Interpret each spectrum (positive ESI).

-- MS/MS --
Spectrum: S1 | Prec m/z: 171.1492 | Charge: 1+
89.0715 | 100 (C3H9N2O+ (C6H10 lost)); 72.0450 | 94 (C3H6NO+ (C6H13N lost)); 171.1492 | 93 (C9H19N2O+ precursor); 100.1125 | 50 (C6H14N+ (C3H5NO lost));
83.0861 | 25 (C6H11+ (C3H8N2O lost)); 55.0550 | 15 (C4H7+); 128.1436 | 4; 72.0813 | 4
Ion C9H19N2O+, likely [M+H]+ of C9H18N2O; structure open. tR 353 s.

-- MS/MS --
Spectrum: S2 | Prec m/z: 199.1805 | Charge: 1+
74.0970 | 100 (C4H12N+); 100.0761 | 33 (C5H10NO+ (C6H13N lost)); 199.1806 | 27 (C11H23N2O+ precursor); 72.0450 | 8 (C3H6NO+);
83.0861 | 7 (C6H11+); 55.0549 | 3; 188.1938 | 2
Ion C11H23N2O+, likely [M+H]+ of C11H22N2O; structure open. Likely class: Organic carbonic acids and derivatives. tR 355 s.
Structure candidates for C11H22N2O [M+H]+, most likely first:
- 0.20 3-cyclohexyl-1,1-diethylurea, CCN(CC)C(=O)NC1CCCCC1
- 0.80 something else

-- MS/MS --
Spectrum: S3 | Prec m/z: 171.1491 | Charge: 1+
89.0715 | 100 (C3H9N2O+ (C6H10 lost)); 72.0450 | 92 (C3H6NO+ (C6H13N lost)); 171.1493 | 88 (C9H19N2O+ precursor); 100.1125 | 51 (C6H14N+ (C3H5NO lost));
83.0861 | 28 (C6H11+ (C3H8N2O lost)); 55.0550 | 10 (C4H7+); 128.1430 | 3; 119.0704 | 2
Ion C9H19N2O+, likely [M+H]+ of C9H18N2O; structure open. tR 359 s.

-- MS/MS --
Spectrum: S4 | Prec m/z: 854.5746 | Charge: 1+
551.5041 | 100 (C35H67O4+); 95.0861 | 29 (C7H11+); 81.0704 | 21 (C6H9+); 69.0704 | 19 (C5H9+);
109.1017 | 18 (C8H13+); 220.0361 | 15 (C11H8O5+•); 188.0910 | 15; 71.0861 | 15 (C5H11+);
85.1014 | 13 (C6H13+); 67.0548 | 13 (C5H7+); 83.0859 | 11 (C6H11+); 97.1013 | 9 (C7H13+);
303.3219 | 9; 123.1164 | 8 (C9H15+); 111.1169 | 7 (C8H15+); 341.9893 | 5;
503.0832 | 4; 196.0370 | 4 (C5H11NO5P+); 67.0016 | 4; 86.0606 | 4
Composition C43H85NO13P+; not identified further. Likely class: Glycerophospholipids. tR 359 s.

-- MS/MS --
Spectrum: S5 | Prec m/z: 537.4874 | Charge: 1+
57.0706 | 100 (C4H9+); 95.0860 | 77 (C7H11+); 71.0861 | 76 (C5H11+); 217.8591 | 65;
81.0704 | 61 (C6H9+); 537.4877 | 49 (C34H65O4+ precursor); 85.1016 | 49 (C6H13+); 69.0704 | 44 (C5H9+);
109.1014 | 44 (C8H13+); 83.0859 | 37 (C6H11+); 67.0547 | 27 (C5H7+); 97.1014 | 24 (C7H13+);
123.1167 | 21 (C9H15+); 55.0549 | 19 (C4H7+); 137.1326 | 13 (C10H17+); 111.1163 | 10 (C8H15+);
303.3160 | 9; 313.2412 | 6; 66.0913 | 5; 50.9414 | 5
Best ion formula, uncertain: C34H65O4+. tR 360 s.

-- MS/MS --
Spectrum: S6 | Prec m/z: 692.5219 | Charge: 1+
551.5033 | 100 (C35H67O4+); 95.0860 | 45 (C7H11+); 57.0706 | 42 (C4H9+); 81.0704 | 35 (C6H9+);
71.0861 | 33 (C5H11+); 83.0861 | 27 (C6H11+); 109.1015 | 25 (C8H13+); 69.0705 | 24 (C5H9+);
97.1016 | 21 (C7H13+); 85.1017 | 21 (C6H13+); 67.0549 | 15 (C5H7+); 123.1170 | 13 (C9H15+);
111.1171 | 11 (C8H15+); 268.2629 | 9; 137.1324 | 9 (C10H17+); 55.0549 | 7 (C4H7+);
151.1479 | 4 (C11H19+); 299.2585 | 4 (C18H35O3+); 296.2960 | 3; 125.1328 | 3;
327.2896 | 3; 85.0652 | 2; 207.2110 | 2
Fragments are those of a phosphatidylethanolamine. Mass fits PE 32:0, C37H74NO8P, as [M+H]+. tR 363 s.

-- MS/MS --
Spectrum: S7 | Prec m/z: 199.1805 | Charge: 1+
74.0970 | 100 (C4H12N+); 100.0760 | 31 (C5H10NO+ (C6H13N lost)); 199.1807 | 20 (C11H23N2O+ precursor); 83.0860 | 6 (C6H11+);
72.0451 | 6 (C3H6NO+); 179.7785 | 3; 55.0548 | 3; 69.0706 | 3;
55.0679 | 2; 81.0314 | 2
Ion C11H23N2O+, likely [M+H]+ of C11H22N2O; structure open. Likely class: Organic carbonic acids and derivatives. tR 364 s.
Structure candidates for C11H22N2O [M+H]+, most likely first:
- 0.20 3-cyclohexyl-1,1-diethylurea, CCN(CC)C(=O)NC1CCCCC1
- 0.80 something else

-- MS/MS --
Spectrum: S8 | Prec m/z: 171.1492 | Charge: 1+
72.0450 | 100 (C3H6NO+ (C6H13N lost)); 89.0714 | 92 (C3H9N2O+ (C6H10 lost)); 171.1491 | 88 (C9H19N2O+ precursor); 100.1125 | 79 (C6H14N+ (C3H5NO lost));
83.0862 | 29 (C6H11+ (C3H8N2O lost)); 55.0548 | 10 (C4H7+); 128.1431 | 7 (C8H18N+ (HNCO lost)); 140.9187 | 3;
91.0644 | 3
Ion C9H19N2O+, likely [M+H]+ of C9H18N2O; structure open. tR 364 s.

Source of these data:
The study covers: Botrytis cinerea, Bacillus subtilis
MS platform: Q Exactive HF
Sample: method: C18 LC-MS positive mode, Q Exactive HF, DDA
Dataset: Botrytis-Bacillus - Interaction
Keywords: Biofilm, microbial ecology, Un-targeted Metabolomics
